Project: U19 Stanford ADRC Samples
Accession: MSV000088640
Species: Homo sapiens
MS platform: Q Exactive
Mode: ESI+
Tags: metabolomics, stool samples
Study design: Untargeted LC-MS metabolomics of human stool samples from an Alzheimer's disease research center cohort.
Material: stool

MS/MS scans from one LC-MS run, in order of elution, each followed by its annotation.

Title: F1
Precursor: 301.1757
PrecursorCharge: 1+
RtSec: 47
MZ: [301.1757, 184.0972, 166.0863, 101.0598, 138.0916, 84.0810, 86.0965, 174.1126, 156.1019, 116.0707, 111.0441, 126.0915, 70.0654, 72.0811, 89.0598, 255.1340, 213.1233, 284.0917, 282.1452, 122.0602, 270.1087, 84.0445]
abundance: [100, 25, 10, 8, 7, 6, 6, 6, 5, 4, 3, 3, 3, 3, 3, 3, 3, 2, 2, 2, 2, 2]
label: ["precursor", "C9H14NO3+", "C9H12NO2+", "C5H9O2+", "C8H12NO+", "C5H10N+", "C5H12N+", "C8H16NO3+", "C8H14NO2+", "C5H10NO2+", "C6H7O2+", "C7H12NO+", "C4H8N+", "C4H10N+", "C4H9O2+", "C12H19N2O4+ (C2H6O lost)", "C10H17N2O3+ (C4H8O2 lost)", null, null, "C7H8NO+", null, "C4H6NO+"]
Call: Composition C14H25N2O5+; not identified further.

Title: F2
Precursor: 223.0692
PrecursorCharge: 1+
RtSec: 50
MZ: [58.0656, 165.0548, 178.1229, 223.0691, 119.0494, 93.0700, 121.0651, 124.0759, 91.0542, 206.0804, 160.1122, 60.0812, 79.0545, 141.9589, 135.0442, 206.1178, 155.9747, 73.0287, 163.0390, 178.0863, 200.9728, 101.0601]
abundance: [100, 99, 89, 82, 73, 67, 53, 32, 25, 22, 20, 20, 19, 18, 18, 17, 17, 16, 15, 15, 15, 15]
label: ["C3H8N+", null, null, "precursor", "C8H7O+", "C7H9+", "C8H9O+", "C7H10NO+ (CH2NNaO3 lost)", "C7H7+", null, null, "C3H10N+", "C6H7+", null, "C8H7O2+ (H5N2NaO2 lost)", null, null, "C3H5O2+", null, null, null, "C5H9O2+"]
Call: Composition C8H12N2NaO4+; not identified further. This ion alone may not settle the call.

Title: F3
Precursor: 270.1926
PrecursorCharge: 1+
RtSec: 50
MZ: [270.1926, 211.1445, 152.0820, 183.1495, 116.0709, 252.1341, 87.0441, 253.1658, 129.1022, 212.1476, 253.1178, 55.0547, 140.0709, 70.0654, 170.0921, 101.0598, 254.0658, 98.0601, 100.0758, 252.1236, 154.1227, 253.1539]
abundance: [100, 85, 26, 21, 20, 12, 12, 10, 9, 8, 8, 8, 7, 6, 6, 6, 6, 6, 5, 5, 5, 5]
label: ["precursor", "C11H19N2O2+ (CH5N3 lost)", "C7H10N3O+", "C10H19N2O+ (C2H5N3O lost)", "C5H10NO2+", null, "C4H7O2+", "C12H21N4O2+ (NH3 lost)", "C6H13N2O+", null, null, "C4H7+", "C7H10NO2+", "C4H8N+", "C7H12N3O2+", "C5H9O2+", null, "C5H8NO+", "C5H10NO+", null, "C9H16NO+", null]
Call: Best ion formula, uncertain: C12H24N5O2+.
Structure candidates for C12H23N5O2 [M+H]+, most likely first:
cyclo(L-Leu-Arg), CC(C)CC1NC(=O)C(CCCNC(=N)N)NC1=O 38%
CCC(C)C1NC(=O)C(CCCNC(=N)N)NC1=O (in silico) 4%
something else 58%

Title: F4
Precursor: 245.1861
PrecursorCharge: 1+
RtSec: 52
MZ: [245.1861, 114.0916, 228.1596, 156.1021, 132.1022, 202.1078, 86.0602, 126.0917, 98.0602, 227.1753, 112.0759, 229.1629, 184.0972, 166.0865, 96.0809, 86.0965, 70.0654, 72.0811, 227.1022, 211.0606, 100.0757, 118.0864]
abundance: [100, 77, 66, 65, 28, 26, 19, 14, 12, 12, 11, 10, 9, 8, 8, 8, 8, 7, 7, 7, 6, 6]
label: ["precursor", "C6H12NO+", "C12H22NO3+ (NH3 lost)", "C8H14NO2+ (C4H11NO lost)", "C6H14NO2+", null, "C4H8NO+", "C7H12NO+", "C5H8NO+", "C12H23N2O2+ (H2O lost)", "C6H10NO+", null, null, null, "C6H10N+", "C5H12N+", "C4H8N+", "C4H10N+", null, null, "C5H10NO+", "C5H12NO2+"]
Call: Ion C12H25N2O3+, likely [M+H]+ of C12H24N2O3; structure open.

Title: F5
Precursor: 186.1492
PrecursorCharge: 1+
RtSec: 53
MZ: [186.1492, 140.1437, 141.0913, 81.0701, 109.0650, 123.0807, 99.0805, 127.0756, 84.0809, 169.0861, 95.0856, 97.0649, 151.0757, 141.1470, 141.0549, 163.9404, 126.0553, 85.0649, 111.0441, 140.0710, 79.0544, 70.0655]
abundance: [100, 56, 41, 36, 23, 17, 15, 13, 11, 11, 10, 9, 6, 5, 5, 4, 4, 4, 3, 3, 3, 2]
label: ["precursor", "C9H18N+ (CH2O2 lost)", "C8H13O2+ (C2H7N lost)", "C6H9+", "C7H9O+ (C3H11NO lost)", "C8H11O+ (C2H9NO lost)", "C6H11O+ (C4H9NO lost)", "C7H11O2+ (C3H9N lost)", "C5H10N+", null, "C7H11+ (C3H9NO2 lost)", "C6H9O+ (C4H11NO lost)", null, null, null, null, null, "C5H9O+", null, null, "C6H7+", "C4H8N+"]
Call: Ion C10H20NO2+, likely [M+H]+ of C10H19NO2; structure open.

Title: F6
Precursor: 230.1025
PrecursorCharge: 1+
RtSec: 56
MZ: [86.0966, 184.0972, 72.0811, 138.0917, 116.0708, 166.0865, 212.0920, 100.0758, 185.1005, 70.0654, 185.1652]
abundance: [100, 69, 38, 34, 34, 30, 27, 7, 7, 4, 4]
label: ["C5H12N+", "C9H14NO3+ (CH2O2 lost)", "C4H10N+", "C8H12NO+ (C2H4O4 lost)", "C5H10NO2+", "C9H12NO2+ (CH2O2 + H2O lost)", "C10H14NO4+ (H2O lost)", "C5H10NO+", null, "C4H8N+", null]
Call: Composition C10H16NO5+; not identified further.

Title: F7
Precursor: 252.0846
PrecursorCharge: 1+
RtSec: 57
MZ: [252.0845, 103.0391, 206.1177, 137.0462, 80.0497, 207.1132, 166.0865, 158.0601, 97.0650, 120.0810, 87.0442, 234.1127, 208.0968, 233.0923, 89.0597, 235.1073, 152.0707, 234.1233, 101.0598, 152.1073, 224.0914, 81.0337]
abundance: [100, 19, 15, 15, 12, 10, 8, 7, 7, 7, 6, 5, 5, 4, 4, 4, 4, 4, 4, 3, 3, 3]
label: ["precursor", "C4H7O3+", null, null, "C5H6N+", null, "C9H12NO2+ (CH3NaO3 lost)", "C10H8NO+ (H7NaO4 lost)", "C6H9O+", "C8H10N+", "C4H7O2+", null, null, null, "C4H9O2+", null, "C8H10NO2+", null, "C5H9O2+", null, null, "C5H5O+"]
Call: Composition C10H15NNaO5+; not identified further. This ion alone may not settle the call.

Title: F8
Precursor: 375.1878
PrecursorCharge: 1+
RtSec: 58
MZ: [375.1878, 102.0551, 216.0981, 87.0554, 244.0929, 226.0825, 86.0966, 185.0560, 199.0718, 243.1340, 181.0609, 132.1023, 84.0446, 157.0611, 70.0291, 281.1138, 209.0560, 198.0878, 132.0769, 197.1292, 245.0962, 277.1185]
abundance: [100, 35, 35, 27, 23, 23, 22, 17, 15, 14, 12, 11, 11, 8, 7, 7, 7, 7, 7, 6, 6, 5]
label: ["precursor", "C4H8NO2+", "C8H14N3O4+", "C3H7N2O+", "C9H14N3O5+", "C9H12N3O4+", "C5H12N+", "C7H9N2O4+", "C8H11N2O4+", "C11H19N2O4+", "C8H9N2O3+", "C6H14NO2+", "C4H6NO+", "C6H9N2O3+", "C3H4NO+", "C13H17N2O5+ (C2H10N2O2 lost)", null, "C8H12N3O3+", "C4H10N3O2+", "C10H17N2O2+", null, "C14H17N2O4+ (CH10N2O3 lost)"]
Call: Ion C15H27N4O7+, likely [M+H]+ of C15H26N4O7; structure open.
Structure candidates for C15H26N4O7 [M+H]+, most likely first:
Asn-Glu-Ile, CCC(C)C(NC(=O)C(CCC(=O)O)NC(=O)C(N)CC(N)=O)C(=O)O 7%
Asn-Glu-Leu, CC(C)CC(NC(=O)C(CCC(=O)O)NC(=O)C(N)CC(N)=O)C(=O)O 6%
something else 87%

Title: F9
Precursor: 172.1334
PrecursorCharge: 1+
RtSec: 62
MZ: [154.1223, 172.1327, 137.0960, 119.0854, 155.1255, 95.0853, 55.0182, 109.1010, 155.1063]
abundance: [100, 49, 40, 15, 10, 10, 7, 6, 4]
label: ["C9H16NO+ (H2O lost)", "precursor", "C9H13O+ (H2O + NH3 lost)", "C9H11+ (2 H2O + NH3 lost)", null, "C7H11+ (C2H7NO2 lost)", "C3H3O+", "C8H13+ (CH5NO2 lost)", "C9H15O2+ (NH3 lost)"]
Call: C9H17NO2, seen as [M+H]+. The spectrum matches gabapentin, NCC1(CC(=O)O)CCCCC1 (MSI level 2).

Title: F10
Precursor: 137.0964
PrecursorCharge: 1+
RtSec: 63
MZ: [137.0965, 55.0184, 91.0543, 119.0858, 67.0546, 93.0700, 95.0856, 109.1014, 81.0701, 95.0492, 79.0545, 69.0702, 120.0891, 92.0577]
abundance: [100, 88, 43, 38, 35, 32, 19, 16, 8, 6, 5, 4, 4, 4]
label: ["precursor", "C3H3O+ (C6H10 lost)", "C7H7+ (C2H6O lost)", "C9H11+ (H2O lost)", "C5H7+ (C4H6O lost)", "C7H9+ (C2H4O lost)", "C7H11+ (C2H2O lost)", "C8H13+ (CO lost)", "C6H9+ (C3H4O lost)", "C6H7O+ (C3H6 lost)", "C6H7+ (C3H6O lost)", "C5H9+ (C4H4O lost)", null, null]
Call: Composition C9H13O+; not identified further. May be an in-source fragment.

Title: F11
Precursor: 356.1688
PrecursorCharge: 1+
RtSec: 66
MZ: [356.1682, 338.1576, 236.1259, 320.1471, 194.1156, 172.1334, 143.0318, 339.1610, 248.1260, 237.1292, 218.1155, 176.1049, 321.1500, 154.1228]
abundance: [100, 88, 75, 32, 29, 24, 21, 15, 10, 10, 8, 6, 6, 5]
label: ["precursor", "C15H25NNaO6+ (H2O lost)", "C11H19NNaO3+", null, "C9H17NNaO2+", "C9H18NO2+", "C4H8NaO4+", null, "C12H19NNaO3+", null, "C11H17NNaO2+", "C9H15NNaO+", null, "C9H16NO+"]
Call: Ion C15H27NNaO7+, likely [M+Na]+ of C15H27NO7; structure open.

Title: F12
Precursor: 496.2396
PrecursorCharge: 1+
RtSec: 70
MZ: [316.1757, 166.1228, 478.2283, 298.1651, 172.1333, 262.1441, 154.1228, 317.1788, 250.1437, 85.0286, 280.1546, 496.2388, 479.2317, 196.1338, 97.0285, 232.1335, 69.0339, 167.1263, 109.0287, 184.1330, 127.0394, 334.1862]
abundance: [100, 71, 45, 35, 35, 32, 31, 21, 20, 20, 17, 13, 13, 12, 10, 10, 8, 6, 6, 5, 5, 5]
label: ["C15H26NO6+", "C10H16NO+", "C21H36NO11+ (H2O lost)", "C15H24NO5+", "C9H18NO2+", "C15H20NO3+", "C9H16NO+", null, "C14H20NO3+", "C4H5O2+", null, "precursor", null, "C11H18NO2+", "C5H5O2+", "C14H18NO2+", "C4H5O+", null, "C6H5O2+", "C10H18NO2+", "C6H7O3+", "C15H28NO7+"]
Call: Ion C21H38NO12+, likely [M+H]+ of C21H37NO12; structure open. Likely class: Organooxygen compounds.
